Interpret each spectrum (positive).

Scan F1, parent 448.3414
128.0704,75 [C6H10NO2+]
430.3304,1000 [C27H44NO3+ (loss of H2O)]
431.3337,274
448.3406,167 [precursor]
Interpretation: Ion formula C27H46NO4+; adduct and structure open. Class: Steroids and steroid derivatives. Collision energy 28.

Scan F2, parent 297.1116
121.0648,59 [C8H9O+ (loss of C10H8O3)]
123.0439,817 [C7H7O2+ (loss of C11H10O2)]
124.0473,44
149.0595,1000 [C9H9O2+ (loss of C9H8O2)]
150.0629,102
161.0596,52 [C10H9O2+ (loss of C8H8O2)]
175.0751,45 [C11H11O2+ (loss of C7H6O2)]
187.0750,77 [C12H11O2+ (loss of C6H6O2)]
279.1007,69 [C18H15O3+ (loss of H2O)]
297.1115,642 [precursor]
Interpretation: Ion formula C18H17O4+; adduct and structure open. Collision energy 28.

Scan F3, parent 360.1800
57.0339,251 [C3H5O+]
75.0443,284 [C3H7O2+]
93.0548,401 [C3H9O3+]
132.0441,1000 [C8H6NO+]
150.0548,330 [C8H8NO2+]
269.0913,271
Interpretation: Best ion formula, uncertain: C20H26NO5+. Collision energy 28.

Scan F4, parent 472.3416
135.0802,353 [C9H11O+]
161.1326,299 [C12H17+]
273.2208,674 [C19H29O+ (loss of C10H17NO3)]
412.3203,1000 [C27H42NO2+ (loss of C2H4O2)]
443.3135,370
Interpretation: Ion formula C29H46NO4+; adduct and structure open. Class: Steroids and steroid derivatives. Collision energy 28.

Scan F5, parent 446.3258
73.0287,38
80.0546,34
89.0598,237
128.0702,66 [C6H10NO2+]
133.0856,148
177.1116,43
428.2634,48
428.3144,1000 [C27H42NO3+ (loss of H2O)]
429.3179,260
430.3285,45
446.3255,141 [precursor]
Interpretation: Ion formula C27H44NO4+; adduct and structure open. Collision energy 28.
